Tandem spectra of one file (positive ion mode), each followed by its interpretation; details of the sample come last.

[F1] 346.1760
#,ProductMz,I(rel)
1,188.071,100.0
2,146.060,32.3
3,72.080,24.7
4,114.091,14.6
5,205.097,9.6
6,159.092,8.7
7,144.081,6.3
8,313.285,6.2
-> Ion C18H24N3O4+, likely [M+H]+ of C18H23N3O4; structure open. (p = 0.99). RT 316 s.
Peak formulas, by exact mass: m/z 72.080 C4H10N+ | m/z 114.091 C6H12NO+ | m/z 144.081 C10H10N+ | m/z 146.060 C9H8NO+ | m/z 159.092 C10H11N2+ | m/z 188.071 C11H10NO2+ | m/z 205.097 C11H13N2O2+
Possible structures for C18H23N3O4 [M+H]+ (probability): CC(=O)NC(C(=O)NC(Cc1c[nH]c2ccccc12)C(=O)O)C(C)C (in silico), p=0.16 | not listed, p=0.84

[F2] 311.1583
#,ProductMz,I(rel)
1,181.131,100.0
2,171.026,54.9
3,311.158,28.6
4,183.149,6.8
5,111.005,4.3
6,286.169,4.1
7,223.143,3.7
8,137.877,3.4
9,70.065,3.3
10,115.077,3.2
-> Ion formula C13H24N2NaO5+; adduct and structure open. (p = 0.95). RT 321 s.
Peak formulas, by exact mass: m/z 111.005 C3H4NaO3+ | m/z 171.026 C5H8NaO5+ | m/z 181.131 C8H18N2NaO+ | m/z 183.149 C10H19N2O+ | m/z 311.158 C13H24N2NaO5+ precursor

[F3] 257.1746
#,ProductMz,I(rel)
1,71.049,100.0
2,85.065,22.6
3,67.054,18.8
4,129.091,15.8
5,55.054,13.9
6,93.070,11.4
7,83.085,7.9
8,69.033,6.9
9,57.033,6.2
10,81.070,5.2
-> Ion formula C14H25O4+; adduct and structure open. (p = 0.94). RT 331 s.
Peak formulas, by exact mass: m/z 55.054 C4H7+ | m/z 57.033 C3H5O+ | m/z 67.054 C5H7+ | m/z 69.033 C4H5O+ | m/z 71.049 C4H7O+ | m/z 81.070 C6H9+ | m/z 83.085 C6H11+ | m/z 85.065 C5H9O+ | m/z 93.070 C7H9+ | m/z 129.091 C7H13O2+

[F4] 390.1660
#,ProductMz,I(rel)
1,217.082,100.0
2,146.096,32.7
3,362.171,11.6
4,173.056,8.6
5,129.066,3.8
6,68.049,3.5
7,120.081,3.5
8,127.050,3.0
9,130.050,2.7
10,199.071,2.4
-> Tentative composition C19H24N3O6+. (p = 0.63). RT 347 s.
Peak formulas, by exact mass: m/z 146.096 C10H12N+ | m/z 173.056 C6H9N2O4+ | m/z 217.082 C8H13N2O5+ | m/z 362.171 C18H24N3O5+

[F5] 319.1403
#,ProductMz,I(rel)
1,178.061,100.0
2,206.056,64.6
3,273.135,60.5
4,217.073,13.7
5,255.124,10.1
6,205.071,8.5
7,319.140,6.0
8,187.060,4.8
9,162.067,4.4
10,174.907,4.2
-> Ion C15H19N4O4+, likely [M+H]+ of C15H18N4O4; structure open. (p = 0.94). RT 352 s.
Peak formulas, by exact mass: m/z 162.067 C8H8N3O+ | m/z 178.061 C8H8N3O2+ | m/z 205.071 C9H9N4O2+ | m/z 206.056 C9H8N3O3+ | m/z 217.073 C10H9N4O2+ | m/z 255.124 C14H15N4O+ | m/z 273.135 C14H17N4O2+ | m/z 319.140 C15H19N4O4+ precursor
Possible structures for C15H18N4O4 [M+H]+ (probability): CCC(C)C(NC(=O)c1ccc2nc(C)[nH]c(=O)c2n1)C(=O)O (in silico), p=0.15 | not listed, p=0.85

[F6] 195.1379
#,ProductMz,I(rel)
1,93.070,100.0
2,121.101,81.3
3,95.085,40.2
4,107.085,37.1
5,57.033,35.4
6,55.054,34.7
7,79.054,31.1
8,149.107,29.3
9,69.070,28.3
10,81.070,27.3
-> Formula only (level 4): ion C12H19O2+; adduct uncertain. RT 353 s.
Peak formulas, by exact mass: m/z 55.054 C4H7+ | m/z 57.033 C3H5O+ | m/z 69.070 C5H9+ | m/z 79.054 C6H7+ | m/z 81.070 C6H9+ | m/z 93.070 C7H9+ | m/z 95.085 C7H11+ | m/z 107.085 C8H11+ | m/z 121.101 C9H13+

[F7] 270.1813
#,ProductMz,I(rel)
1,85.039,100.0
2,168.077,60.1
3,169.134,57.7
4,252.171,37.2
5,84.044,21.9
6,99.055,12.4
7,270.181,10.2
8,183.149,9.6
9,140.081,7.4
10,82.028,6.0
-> Ion C13H24N3O3+, likely [M+H]+ of C13H23N3O3; structure open. (p = 0.80). RT 363 s.
Peak formulas, by exact mass: m/z 82.028 C4H4NO+ | m/z 84.044 C4H6NO+ | m/z 85.039 C3H5N2O+ | m/z 99.055 C4H7N2O+ | m/z 140.081 C6H10N3O+ | m/z 168.077 C7H10N3O2+ | m/z 169.134 C9H17N2O+ | m/z 183.149 C10H19N2O+ | m/z 252.171 C13H22N3O2+ | m/z 270.181 C13H24N3O3+ precursor

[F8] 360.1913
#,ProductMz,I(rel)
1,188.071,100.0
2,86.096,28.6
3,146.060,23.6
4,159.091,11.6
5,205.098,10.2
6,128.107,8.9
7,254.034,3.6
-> Ion C19H26N3O4+, likely [M+H]+ of C19H25N3O4; structure open. Class: Carboxylic acids and derivatives. (p = 1.00). RT 365 s.
Peak formulas, by exact mass: m/z 86.096 C5H12N+ | m/z 128.107 C7H14NO+ | m/z 146.060 C9H8NO+ | m/z 159.091 C10H11N2+ | m/z 188.071 C11H10NO2+

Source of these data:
Source: Amycolatopsis japonicum
Instrument: Orbitrap ID-X
Preparation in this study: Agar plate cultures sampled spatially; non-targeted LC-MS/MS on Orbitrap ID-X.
This injection: setting: agar plate
Study: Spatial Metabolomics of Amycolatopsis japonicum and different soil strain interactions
